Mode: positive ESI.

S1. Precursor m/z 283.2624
53.0597 = 571, 57.0703 = 806 [C4H9+], 95.0852 = 1000 [C7H11+ loss of C11H24O2], 259.8492 = 647, 283.2611 = 718 [C18H35O2+ precursor]
Assignment: The ion is C18H35O2+. tR 8.4 min.
Chance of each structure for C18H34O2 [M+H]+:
- 0.24 7-Hexadecenyl acetate, CCCCCCCCC=CCCCCCCOC(C)=O
- 0.07 9E-hexadecenyl acetate, CCCCCCC=CCCCCCCCCOC(C)=O
- 0.69 not listed

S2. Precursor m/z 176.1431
107.0848 = 13 [C8H11+ loss of C4H7N], 120.9524 = 12, 121.1013 = 14 [C9H13+ loss of C3H5N], 134.0963 = 197 [C9H12N+ loss of C3H6], 135.0438 = 22, 135.0909 = 17,
135.9263 = 16, 153.9364 = 45, 160.1113 = 17 [C11H14N+ loss of CH4], 176.1430 = 1000 [C12H18N+ precursor]
Assignment: The ion is C12H18N+. tR 8.4 min.

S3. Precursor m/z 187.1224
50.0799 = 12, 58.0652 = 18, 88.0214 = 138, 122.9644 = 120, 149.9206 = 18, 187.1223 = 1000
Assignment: Not annotated. tR 8.5 min.

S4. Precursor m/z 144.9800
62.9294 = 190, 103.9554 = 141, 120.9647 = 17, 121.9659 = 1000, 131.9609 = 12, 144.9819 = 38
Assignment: No confident match or formula. tR 8.6 min.

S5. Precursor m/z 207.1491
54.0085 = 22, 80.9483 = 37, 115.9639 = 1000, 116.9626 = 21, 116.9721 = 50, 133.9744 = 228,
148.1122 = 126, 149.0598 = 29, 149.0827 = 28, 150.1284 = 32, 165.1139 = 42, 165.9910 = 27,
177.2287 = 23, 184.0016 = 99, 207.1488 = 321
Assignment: Not annotated. tR 8.7 min.

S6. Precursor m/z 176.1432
62.9542 = 6, 100.9656 = 7, 120.0802 = 7 [C8H10N+ loss of C4H8], 134.0962 = 138 [C9H12N+ loss of C3H6], 135.0439 = 13, 136.1118 = 10 [C9H14N+ loss of C3H4],
153.9365 = 9, 160.1114 = 11 [C11H14N+ loss of CH4], 176.1431 = 1000 [C12H18N+ precursor]
Assignment: The ion is C12H18N+. tR 8.7 min.

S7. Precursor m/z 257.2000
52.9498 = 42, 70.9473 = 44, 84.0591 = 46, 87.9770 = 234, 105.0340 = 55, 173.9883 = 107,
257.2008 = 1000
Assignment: No annotation. tR 8.9 min.

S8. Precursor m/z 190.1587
66.9285 = 5, 80.9478 = 13, 82.0832 = 6, 104.0078 = 8, 121.0885 = 12, 148.0864 = 14,
148.1119 = 149 [C10H14N+ loss of C3H6], 149.0239 = 49, 149.0817 = 9, 172.0871 = 9, 174.1153 = 8, 174.1280 = 23 [C12H16N+ loss of CH4],
175.1338 = 7, 190.1587 = 1000 [C13H20N+ precursor]
Assignment: The ion is C13H20N+. tR 9.0 min.

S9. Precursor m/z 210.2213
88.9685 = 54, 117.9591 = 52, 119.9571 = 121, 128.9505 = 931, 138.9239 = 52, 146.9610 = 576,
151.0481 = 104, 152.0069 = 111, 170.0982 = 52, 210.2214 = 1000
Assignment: Not annotated. tR 9.0 min.

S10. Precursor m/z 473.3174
57.0702 = 91 [C4H9+], 58.0288 = 42, 69.0968 = 38, 100.0202 = 45, 212.8756 = 62, 249.0675 = 345 [C13H14O3P+],
305.1295 = 497 [C17H22O3P+ loss of C12H24], 318.3776 = 53, 361.1921 = 1000 [C21H30O3P+ loss of C8H16], 362.1955 = 83, 417.2544 = 370 [C25H38O3P+ loss of C4H8], 473.3168 = 57 [C29H46O3P+ precursor]
Assignment: Ion C29H46O3P+, likely [M+H]+ of C29H45O3P; structure open. tR 9.0 min.
Chance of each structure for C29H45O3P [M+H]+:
- 0.25 CC(C)(C)c1ccc(OP(C)(=O)Oc2ccc(C(C)(C)C)cc2C(C)(C)C)c(C(C)(C)C)c1
- 0.14 bis(2,4-ditert-butylphenyl) methyl phosphite, COP(Oc1ccc(C(C)(C)C)cc1C(C)(C)C)Oc1ccc(C(C)(C)C)cc1C(C)(C)C
- 0.11 Cc1cc(C(C)(C)C)c(OP(O)Oc2ccc(C(C)(C)C)cc2C(C)(C)C)c(C(C)(C)C)c1
- 0.50 not listed

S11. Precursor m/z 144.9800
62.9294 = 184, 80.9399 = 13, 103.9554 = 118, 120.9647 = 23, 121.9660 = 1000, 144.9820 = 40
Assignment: No annotation. tR 9.1 min.

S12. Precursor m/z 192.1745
121.0888 = 6, 133.0644 = 6, 134.0962 = 25 [C9H12N+ loss of C4H10], 148.0853 = 6, 148.1118 = 141 [C10H14N+ loss of C3H8], 148.9764 = 6,
149.1163 = 25, 163.1353 = 6, 174.1276 = 12, 175.1224 = 13, 192.1745 = 1000 [C13H22N+ precursor]
Assignment: The ion is C13H22N+. tR 9.1 min.

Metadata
Species: Rattus
Instrument: Q Exactive
Preparation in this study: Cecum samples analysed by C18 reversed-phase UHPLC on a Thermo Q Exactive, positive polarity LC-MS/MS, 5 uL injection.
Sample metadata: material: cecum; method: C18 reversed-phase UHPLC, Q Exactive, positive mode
Project: SEED - Rat Cecum
Keywords: SEED, CMI, rat, cecum
